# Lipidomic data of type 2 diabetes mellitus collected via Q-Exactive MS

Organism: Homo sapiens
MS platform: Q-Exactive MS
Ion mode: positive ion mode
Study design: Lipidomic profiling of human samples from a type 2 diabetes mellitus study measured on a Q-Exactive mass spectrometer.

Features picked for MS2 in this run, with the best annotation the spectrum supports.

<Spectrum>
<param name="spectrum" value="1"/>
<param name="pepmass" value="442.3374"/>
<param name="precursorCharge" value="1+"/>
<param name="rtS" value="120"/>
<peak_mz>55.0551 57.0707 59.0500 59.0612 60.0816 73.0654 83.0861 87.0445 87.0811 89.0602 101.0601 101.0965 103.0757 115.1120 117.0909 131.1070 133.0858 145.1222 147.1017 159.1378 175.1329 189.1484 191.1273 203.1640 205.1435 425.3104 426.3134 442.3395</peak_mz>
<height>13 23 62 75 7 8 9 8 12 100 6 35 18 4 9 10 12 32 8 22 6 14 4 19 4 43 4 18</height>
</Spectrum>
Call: C21H48NO8+; most likely C21H44O8 as [M+NH4]+. No structure assigned.
Structure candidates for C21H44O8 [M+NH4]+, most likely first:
  CCCCOCCOCCOCCOCCOCCOCCOCCOCCC (in silico): 0.07
  CCCCOCCOCCOCCOCCOCCOCCOCCOC(C)C: 0.05
  none of these: 0.88
Fragment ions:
  442.3395 precursor
  203.1640 C11H23O3+
  189.1484 C10H21O3+
  175.1329 C9H19O3+
  159.1378 C9H19O2+
  147.1017 C7H15O3+
  145.1222 C8H17O2+
  133.0858 C6H13O3+
  131.1070 C7H15O2+
  117.0909 C6H13O2+
  115.1120 C7H15O+
  103.0757 C5H11O2+
  101.0965 C6H13O+
  101.0601 C5H9O2+
  89.0602 C4H9O2+
  87.0811 C5H11O+
  87.0445 C4H7O2+
  83.0861 C6H11+
  73.0654 C4H9O+
  59.0500 C3H7O+
  57.0707 C4H9+
  55.0551 C4H7+

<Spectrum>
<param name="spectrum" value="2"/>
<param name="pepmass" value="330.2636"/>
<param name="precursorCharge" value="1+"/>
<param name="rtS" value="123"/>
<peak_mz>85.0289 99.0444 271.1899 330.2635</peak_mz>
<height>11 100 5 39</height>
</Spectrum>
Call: The ion is C18H36NO4+. Likely class: Fatty Acyls.
Fragment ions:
  330.2635 precursor
  99.0444 C5H7O2+
  85.0289 C4H5O2+

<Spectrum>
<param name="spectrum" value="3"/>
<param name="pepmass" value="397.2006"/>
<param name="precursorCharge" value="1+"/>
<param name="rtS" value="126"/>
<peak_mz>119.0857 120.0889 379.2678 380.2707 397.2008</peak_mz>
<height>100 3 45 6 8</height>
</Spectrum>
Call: The ion is C24H29O5+.
Structure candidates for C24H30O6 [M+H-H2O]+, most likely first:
  Dimethyldibenzylidene sorbitol, Cc1ccc(C2OC3COC(c4ccc(C)c(C)c4)OC3C(C(O)CO)O2)cc1C: 0.21
  Cc1ccc(C)c(C2OC3COC(c4cc(C)ccc4C)OC3C(C(O)CO)O2)c1: 0.07
  none of these: 0.72
Fragment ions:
  397.2008 precursor
  119.0857 C9H11+

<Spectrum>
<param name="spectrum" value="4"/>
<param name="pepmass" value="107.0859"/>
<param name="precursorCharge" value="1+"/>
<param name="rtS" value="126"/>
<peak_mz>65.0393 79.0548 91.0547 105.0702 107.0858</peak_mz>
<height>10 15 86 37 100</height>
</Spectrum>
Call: The ion is C8H11+.
Structure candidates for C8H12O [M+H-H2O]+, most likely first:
  2,5-dimethylcyclohexa-2,4-dien-1-ol, CC1=CC=C(C)C(O)C1: 0.07
  1,5-dimethylcyclohexa-2,4-dien-1-ol, CC1=CC=CC(C)(O)C1: 0.06
  1,4-dimethylcyclohexa-2,4-dien-1-ol, CC1=CCC(C)(O)C=C1: 0.05
  none of these: 0.82
Fragment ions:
  107.0858 precursor
  91.0547 C7H7+ loss of CH4
  79.0548 C6H7+ loss of C2H4
  65.0393 C5H5+ loss of C3H6

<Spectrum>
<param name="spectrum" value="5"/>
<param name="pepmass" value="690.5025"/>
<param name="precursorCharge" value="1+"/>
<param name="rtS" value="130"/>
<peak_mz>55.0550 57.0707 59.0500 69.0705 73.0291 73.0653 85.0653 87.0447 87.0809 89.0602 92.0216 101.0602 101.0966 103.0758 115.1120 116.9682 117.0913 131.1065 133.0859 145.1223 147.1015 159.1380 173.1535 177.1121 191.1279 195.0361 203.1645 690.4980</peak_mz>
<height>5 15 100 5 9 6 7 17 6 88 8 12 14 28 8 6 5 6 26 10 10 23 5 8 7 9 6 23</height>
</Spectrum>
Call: C33H72NO13+; most likely C33H68O13 as [M+NH4]+. No structure assigned. Likely class: Organooxygen compounds.
Fragment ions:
  690.4980 precursor
  203.1645 C11H23O3+
  191.1279 C9H19O4+
  177.1121 C8H17O4+
  173.1535 C10H21O2+
  159.1380 C9H19O2+
  147.1015 C7H15O3+
  145.1223 C8H17O2+
  133.0859 C6H13O3+
  131.1065 C7H15O2+
  117.0913 C6H13O2+
  115.1120 C7H15O+
  103.0758 C5H11O2+
  101.0966 C6H13O+
  101.0602 C5H9O2+
  89.0602 C4H9O2+
  87.0809 C5H11O+
  87.0447 C4H7O2+
  85.0653 C5H9O+
  73.0653 C4H9O+
  73.0291 C3H5O2+
  69.0705 C5H9+
  59.0500 C3H7O+
  57.0707 C4H9+
  55.0550 C4H7+

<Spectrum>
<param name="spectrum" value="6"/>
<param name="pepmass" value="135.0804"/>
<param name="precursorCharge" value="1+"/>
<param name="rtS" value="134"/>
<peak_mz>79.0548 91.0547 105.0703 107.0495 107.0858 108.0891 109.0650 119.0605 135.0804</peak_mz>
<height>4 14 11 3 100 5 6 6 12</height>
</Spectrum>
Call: The ion is C9H11O+. Likely class: Benzene and substituted derivatives.
Fragment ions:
  135.0804 precursor
  109.0650 C7H9O+ loss of C2H2
  107.0858 C8H11+ loss of CO
  105.0703 C8H9+ loss of CH2O
  91.0547 C7H7+ loss of C2H4O

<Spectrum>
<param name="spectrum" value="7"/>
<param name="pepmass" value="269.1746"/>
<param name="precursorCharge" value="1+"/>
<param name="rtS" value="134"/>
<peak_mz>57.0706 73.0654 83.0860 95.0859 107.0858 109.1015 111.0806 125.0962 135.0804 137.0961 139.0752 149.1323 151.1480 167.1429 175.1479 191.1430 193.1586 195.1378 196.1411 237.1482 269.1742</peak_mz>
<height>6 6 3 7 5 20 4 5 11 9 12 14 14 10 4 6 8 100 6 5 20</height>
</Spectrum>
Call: C15H25O4+; most likely C15H24O4 as [M+H]+. No structure assigned.
Fragment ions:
  269.1742 precursor
  195.1378 C12H19O2+ loss of C3H6O2
  193.1586 C13H21O+ loss of C2H4O3
  191.1430 C13H19O+ loss of C2H6O3
  175.1479 C13H19+ loss of C2H6O4
  167.1429 C11H19O+ loss of C4H6O3
  151.1480 C11H19+ loss of C4H6O4
  149.1323 C11H17+ loss of C4H8O4
  139.0752 C8H11O2+ loss of C7H14O2
  137.0961 C9H13O+ loss of C6H12O3
  135.0804 C9H11O+ loss of C6H14O3
  125.0962 C8H13O+ loss of C7H12O3
  111.0806 C7H11O+ loss of C8H14O3
  109.1015 C8H13+ loss of C7H12O4
  107.0858 C8H11+ loss of C7H14O4
  95.0859 C7H11+ loss of C8H14O4
  73.0654 C4H9O+ loss of C11H16O3
  57.0706 C4H9+

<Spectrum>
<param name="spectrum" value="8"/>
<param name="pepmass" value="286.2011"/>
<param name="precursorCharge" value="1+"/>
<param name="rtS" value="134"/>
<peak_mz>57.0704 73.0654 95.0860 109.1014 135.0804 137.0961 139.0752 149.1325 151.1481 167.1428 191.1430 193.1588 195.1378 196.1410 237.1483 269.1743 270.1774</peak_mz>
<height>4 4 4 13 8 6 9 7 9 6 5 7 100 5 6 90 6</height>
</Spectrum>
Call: C15H28NO4+; most likely C15H24O4 as [M+NH4]+. No structure assigned.
Fragment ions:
  237.1483 C14H21O3+ loss of CH7NO
  195.1378 C12H19O2+ loss of C3H9NO2
  193.1588 C13H21O+ loss of C2H7NO3
  191.1430 C13H19O+ loss of C2H9NO3
  167.1428 C11H19O+ loss of C4H9NO3
  151.1481 C11H19+ loss of C4H9NO4
  149.1325 C11H17+ loss of C4H11NO4
  139.0752 C8H11O2+ loss of C7H17NO2
  137.0961 C9H13O+ loss of C6H15NO3
  135.0804 C9H11O+ loss of C6H17NO3
  109.1014 C8H13+ loss of C7H15NO4
  95.0860 C7H11+ loss of C8H17NO4
  57.0704 C4H9+

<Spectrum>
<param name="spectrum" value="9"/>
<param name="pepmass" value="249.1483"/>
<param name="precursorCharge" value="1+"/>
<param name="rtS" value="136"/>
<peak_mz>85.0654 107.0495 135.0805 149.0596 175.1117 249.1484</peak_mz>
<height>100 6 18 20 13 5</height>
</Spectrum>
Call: The ion is C15H21O3+.
Structure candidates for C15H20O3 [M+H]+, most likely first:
  1-(4-ethoxyphenyl)-2-(1-methoxycyclobutyl)ethanone, CCOc1ccc(C(=O)CC2(OC)CCC2)cc1: 0.08
  1-(4-ethoxyphenyl)-2-(oxan-2-yl)ethanone, CCOc1ccc(C(=O)CC2CCCCO2)cc1: 0.05
  none of these: 0.87
Fragment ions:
  249.1484 precursor
  175.1117 C12H15O+ loss of C3H6O2
  149.0596 C9H9O2+ loss of C6H12O
  135.0805 C9H11O+ loss of C6H10O2
  107.0495 C7H7O+ loss of C8H14O2
  85.0654 C5H9O+ loss of C10H12O2

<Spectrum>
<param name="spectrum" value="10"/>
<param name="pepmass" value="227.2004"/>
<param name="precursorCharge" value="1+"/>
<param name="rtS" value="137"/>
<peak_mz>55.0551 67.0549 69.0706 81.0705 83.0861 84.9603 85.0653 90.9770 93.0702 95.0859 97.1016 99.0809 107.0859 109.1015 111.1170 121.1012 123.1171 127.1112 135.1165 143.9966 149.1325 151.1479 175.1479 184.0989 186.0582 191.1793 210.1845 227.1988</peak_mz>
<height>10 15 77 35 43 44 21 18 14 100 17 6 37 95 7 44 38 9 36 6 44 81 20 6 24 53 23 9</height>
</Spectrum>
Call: C14H27O2+; most likely C14H26O2 as [M+H]+. No structure assigned.
Fragment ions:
  227.1988 precursor
  191.1793 C14H23+ loss of 2 H2O
  175.1479 C13H19+ loss of CH8O2
  151.1479 C11H19+ loss of C3H8O2
  149.1325 C11H17+ loss of C3H10O2
  127.1112 C8H15O+ loss of C6H12O
  123.1171 C9H15+ loss of C5H12O2
  121.1012 C9H13+ loss of C5H14O2
  111.1170 C8H15+ loss of C6H12O2
  109.1015 C8H13+ loss of C6H14O2
  107.0859 C8H11+ loss of C6H16O2
  99.0809 C6H11O+ loss of C8H16O
  97.1016 C7H13+ loss of C7H14O2
  95.0859 C7H11+ loss of C7H16O2
  93.0702 C7H9+ loss of C7H18O2
  85.0653 C5H9O+ loss of C9H18O
  83.0861 C6H11+ loss of C8H16O2
  81.0705 C6H9+ loss of C8H18O2
  69.0706 C5H9+ loss of C9H18O2
  67.0549 C5H7+ loss of C9H20O2
  55.0551 C4H7+ loss of C10H20O2

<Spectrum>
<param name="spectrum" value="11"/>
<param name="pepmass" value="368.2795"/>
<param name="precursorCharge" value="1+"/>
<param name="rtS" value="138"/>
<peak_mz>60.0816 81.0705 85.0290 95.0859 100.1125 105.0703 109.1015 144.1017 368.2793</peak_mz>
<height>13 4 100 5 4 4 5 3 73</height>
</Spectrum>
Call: The ion is C21H38NO4+. Likely class: Fatty Acyls.
Fragment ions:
  368.2793 precursor
  109.1015 C8H13+
  95.0859 C7H11+
  85.0290 C4H5O2+
  81.0705 C6H9+
  60.0816 C3H10N+

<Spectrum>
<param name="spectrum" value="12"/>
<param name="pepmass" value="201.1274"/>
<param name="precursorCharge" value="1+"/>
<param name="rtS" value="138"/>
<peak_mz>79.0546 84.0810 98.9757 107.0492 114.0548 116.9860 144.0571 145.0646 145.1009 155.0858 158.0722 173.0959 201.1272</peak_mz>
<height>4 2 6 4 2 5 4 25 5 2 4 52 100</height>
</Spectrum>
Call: The ion is C14H17O+.
Structure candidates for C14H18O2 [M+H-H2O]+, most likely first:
  3-(4-ethoxyphenyl)cyclohex-2-en-1-ol, CCOc1ccc(C2=CC(O)CCC2)cc1: 0.06
  cyclopenten-1-yl-(4-ethoxyphenyl)methanol, CCOc1ccc(C(O)C2=CCCC2)cc1: 0.05
  6-(4-ethoxyphenyl)bicyclo[3.1.0]hexan-6-ol, CCOc1ccc(C2(O)C3CCCC32)cc1: 0.03
  1-(4-ethoxyphenyl)cyclohex-2-en-1-ol, CCOc1ccc(C2(O)C=CCCC2)cc1: 0.03
  none of these: 0.83
Fragment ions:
  201.1272 precursor
  173.0959 C12H13O+ loss of C2H4
  145.1009 C11H13+ loss of C3H4O
  145.0646 C10H9O+ loss of C4H8
  107.0492 C7H7O+ loss of C7H10
  79.0546 C6H7+ loss of C8H10O

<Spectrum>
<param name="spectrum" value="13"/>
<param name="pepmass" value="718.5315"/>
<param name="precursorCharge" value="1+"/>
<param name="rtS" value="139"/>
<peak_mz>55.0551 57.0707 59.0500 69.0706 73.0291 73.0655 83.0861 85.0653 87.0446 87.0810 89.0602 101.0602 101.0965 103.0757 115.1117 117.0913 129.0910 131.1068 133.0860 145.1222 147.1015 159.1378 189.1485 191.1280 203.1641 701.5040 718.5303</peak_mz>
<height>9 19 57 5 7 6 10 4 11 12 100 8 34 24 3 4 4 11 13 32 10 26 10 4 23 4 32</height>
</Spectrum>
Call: C35H76NO13+; most likely C35H72O13 as [M+NH4]+. No structure assigned. Likely class: Organooxygen compounds.
Fragment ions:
  718.5303 precursor
  203.1641 C11H23O3+
  191.1280 C9H19O4+
  189.1485 C10H21O3+
  159.1378 C9H19O2+
  147.1015 C7H15O3+
  145.1222 C8H17O2+
  133.0860 C6H13O3+
  131.1068 C7H15O2+
  103.0757 C5H11O2+
  101.0965 C6H13O+
  101.0602 C5H9O2+
  89.0602 C4H9O2+
  87.0810 C5H11O+
  87.0446 C4H7O2+
  83.0861 C6H11+
  73.0655 C4H9O+
  73.0291 C3H5O2+
  69.0706 C5H9+
  59.0500 C3H7O+
  57.0707 C4H9+
  55.0551 C4H7+

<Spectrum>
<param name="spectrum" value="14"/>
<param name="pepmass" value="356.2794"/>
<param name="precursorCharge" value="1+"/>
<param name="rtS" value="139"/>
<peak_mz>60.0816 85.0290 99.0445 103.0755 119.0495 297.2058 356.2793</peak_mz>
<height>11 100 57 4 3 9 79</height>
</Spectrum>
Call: acylcarnitine; CAR 13:1; C20H37NO4; [M+H]+.
Fragment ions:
  356.2793 precursor
  103.0755 C5H11O2+
  99.0445 C5H7O2+
  85.0290 C4H5O2+
  60.0816 C3H10N+

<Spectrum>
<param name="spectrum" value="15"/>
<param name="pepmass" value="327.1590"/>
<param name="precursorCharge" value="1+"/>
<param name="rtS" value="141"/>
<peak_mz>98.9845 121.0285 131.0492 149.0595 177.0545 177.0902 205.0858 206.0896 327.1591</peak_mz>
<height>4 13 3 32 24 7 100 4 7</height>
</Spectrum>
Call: C20H23O4+; most likely C20H22O4 as [M+H]+. No structure assigned. Likely class: Organooxygen compounds.
Structure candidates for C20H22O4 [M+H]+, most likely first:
  CCOc1ccc(C(=O)CCC(=O)c2ccc(OCC)cc2)cc1 (in silico): 0.21
  none of these: 0.79
Fragment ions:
  327.1591 precursor
  205.0858 C12H13O3+ loss of C8H10O
  177.0545 C10H9O3+ loss of C10H14O
  149.0595 C9H9O2+ loss of C11H14O2
  121.0285 C7H5O2+

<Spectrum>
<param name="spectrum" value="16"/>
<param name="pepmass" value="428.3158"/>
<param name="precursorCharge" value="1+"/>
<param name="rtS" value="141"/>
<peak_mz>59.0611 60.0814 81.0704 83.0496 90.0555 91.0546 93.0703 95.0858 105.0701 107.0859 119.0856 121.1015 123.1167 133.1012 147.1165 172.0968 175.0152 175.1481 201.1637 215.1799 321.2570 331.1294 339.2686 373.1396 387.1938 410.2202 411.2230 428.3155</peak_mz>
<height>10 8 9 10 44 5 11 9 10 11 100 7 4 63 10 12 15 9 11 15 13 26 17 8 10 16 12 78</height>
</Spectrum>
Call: The ion is C27H42NO3+. Likely class: Steroids and steroid derivatives.
Fragment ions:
  428.3155 precursor
  339.2686 C24H35O+ loss of C3H7NO2
  215.1799 C16H23+
  201.1637 C15H21+
  175.1481 C13H19+
  172.0968 C8H14NO3+
  147.1165 C11H15+
  133.1012 C10H13+
  123.1167 C9H15+
  121.1015 C9H13+
  119.0856 C9H11+
  107.0859 C8H11+
  105.0701 C8H9+
  95.0858 C7H11+
  93.0703 C7H9+
  91.0546 C7H7+
  90.0555 C3H8NO2+
  83.0496 C5H7O+
  81.0704 C6H9+
  60.0814 C3H10N+

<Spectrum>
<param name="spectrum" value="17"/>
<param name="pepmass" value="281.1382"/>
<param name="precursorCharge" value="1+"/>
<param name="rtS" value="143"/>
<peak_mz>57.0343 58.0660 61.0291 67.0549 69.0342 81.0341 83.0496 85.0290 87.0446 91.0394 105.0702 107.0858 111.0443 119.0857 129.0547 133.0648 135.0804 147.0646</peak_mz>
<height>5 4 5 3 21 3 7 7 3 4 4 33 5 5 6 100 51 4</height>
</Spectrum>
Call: The ion is C15H21O5+.
Fragment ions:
  135.0804 C9H11O+ loss of C6H10O4
  133.0648 C9H9O+ loss of C6H12O4
  129.0547 C6H9O3+ loss of C9H12O2
  119.0857 C9H11+ loss of C6H10O5
  111.0443 C6H7O2+ loss of C9H14O3
  107.0858 C8H11+ loss of C7H10O5
  105.0702 C8H9+ loss of C7H12O5
  91.0394 C3H7O3+ loss of C12H14O2
  85.0290 C4H5O2+ loss of C11H16O3
  83.0496 C5H7O+ loss of C10H14O4
  69.0342 C4H5O+
  61.0291 C2H5O2+
  57.0343 C3H5O+

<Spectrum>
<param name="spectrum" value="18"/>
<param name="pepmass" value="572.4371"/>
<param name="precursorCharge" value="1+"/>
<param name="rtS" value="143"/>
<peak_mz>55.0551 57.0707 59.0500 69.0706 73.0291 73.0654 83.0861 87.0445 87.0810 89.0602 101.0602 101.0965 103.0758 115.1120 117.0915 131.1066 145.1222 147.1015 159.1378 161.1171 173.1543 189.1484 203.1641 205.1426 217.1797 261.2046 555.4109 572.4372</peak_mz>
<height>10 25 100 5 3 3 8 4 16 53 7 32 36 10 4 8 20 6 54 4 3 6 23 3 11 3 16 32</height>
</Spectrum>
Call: C28H62NO10+; most likely C28H58O10 as [M+NH4]+. No structure assigned. Likely class: Organooxygen compounds.
Fragment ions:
  572.4372 precursor
  555.4109 C28H59O10+ loss of NH3
  217.1797 C12H25O3+
  203.1641 C11H23O3+
  189.1484 C10H21O3+
  161.1171 C8H17O3+
  159.1378 C9H19O2+
  147.1015 C7H15O3+
  145.1222 C8H17O2+
  131.1066 C7H15O2+
  115.1120 C7H15O+
  103.0758 C5H11O2+
  101.0965 C6H13O+
  101.0602 C5H9O2+
  89.0602 C4H9O2+
  87.0810 C5H11O+
  83.0861 C6H11+
  69.0706 C5H9+
  59.0500 C3H7O+
  57.0707 C4H9+
  55.0551 C4H7+

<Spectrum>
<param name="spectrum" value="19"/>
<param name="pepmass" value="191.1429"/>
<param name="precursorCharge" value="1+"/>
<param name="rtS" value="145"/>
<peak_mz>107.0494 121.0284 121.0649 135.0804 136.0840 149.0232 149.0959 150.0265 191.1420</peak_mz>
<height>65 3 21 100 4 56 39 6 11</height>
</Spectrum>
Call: The ion is C13H19O+.
Fragment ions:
  191.1420 precursor
  149.0959 C10H13O+ loss of C3H6
  135.0804 C9H11O+ loss of C4H8
  121.0649 C8H9O+ loss of C5H10
  107.0494 C7H7O+ loss of C6H12

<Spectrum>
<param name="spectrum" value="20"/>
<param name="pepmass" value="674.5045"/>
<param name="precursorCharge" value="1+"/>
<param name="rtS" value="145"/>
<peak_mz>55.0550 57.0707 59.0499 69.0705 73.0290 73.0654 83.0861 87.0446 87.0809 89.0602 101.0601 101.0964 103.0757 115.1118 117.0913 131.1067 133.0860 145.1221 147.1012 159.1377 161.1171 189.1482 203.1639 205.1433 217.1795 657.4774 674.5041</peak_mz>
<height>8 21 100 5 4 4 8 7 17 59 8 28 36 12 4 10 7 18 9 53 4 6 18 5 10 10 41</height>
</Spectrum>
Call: C33H72NO12+; most likely C33H68O12 as [M+NH4]+. No structure assigned. Likely class: Organooxygen compounds.
Fragment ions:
  674.5041 precursor
  205.1433 C10H21O4+
  203.1639 C11H23O3+
  189.1482 C10H21O3+
  159.1377 C9H19O2+
  147.1012 C7H15O3+
  145.1221 C8H17O2+
  133.0860 C6H13O3+
  131.1067 C7H15O2+
  117.0913 C6H13O2+
  115.1118 C7H15O+
  103.0757 C5H11O2+
  101.0964 C6H13O+
  101.0601 C5H9O2+
  89.0602 C4H9O2+
  87.0809 C5H11O+
  87.0446 C4H7O2+
  83.0861 C6H11+
  73.0654 C4H9O+
  69.0705 C5H9+
  59.0499 C3H7O+
  57.0707 C4H9+
  55.0550 C4H7+

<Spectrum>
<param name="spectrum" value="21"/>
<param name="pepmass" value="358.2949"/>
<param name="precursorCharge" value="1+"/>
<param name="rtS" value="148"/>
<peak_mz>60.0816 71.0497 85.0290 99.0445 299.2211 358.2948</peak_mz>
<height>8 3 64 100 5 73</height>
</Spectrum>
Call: [M+H]+ of CAR 13:0, C20H39NO4 (rule-based lipid annotation).
Fragment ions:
  358.2948 precursor
  99.0445 C5H7O2+
  85.0290 C4H5O2+
  60.0816 C3H10N+

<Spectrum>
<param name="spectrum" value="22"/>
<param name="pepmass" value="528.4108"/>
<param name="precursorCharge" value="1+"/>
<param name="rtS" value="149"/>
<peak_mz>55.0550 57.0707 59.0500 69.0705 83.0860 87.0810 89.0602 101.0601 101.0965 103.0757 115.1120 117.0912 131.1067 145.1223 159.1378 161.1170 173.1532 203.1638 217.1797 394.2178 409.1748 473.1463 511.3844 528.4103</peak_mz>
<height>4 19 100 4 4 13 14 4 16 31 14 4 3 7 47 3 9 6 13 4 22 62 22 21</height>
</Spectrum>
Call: C26H58NO9+; most likely C26H54O9 as [M+NH4]+. No structure assigned.
Fragment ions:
  528.4103 precursor
  511.3844 C26H55O9+ loss of NH3
  217.1797 C12H25O3+
  203.1638 C11H23O3+
  173.1532 C10H21O2+
  159.1378 C9H19O2+
  145.1223 C8H17O2+
  115.1120 C7H15O+
  103.0757 C5H11O2+
  101.0965 C6H13O+
  101.0601 C5H9O2+
  89.0602 C4H9O2+
  87.0810 C5H11O+
  83.0860 C6H11+
  69.0705 C5H9+
  59.0500 C3H7O+
  57.0707 C4H9+
  55.0550 C4H7+
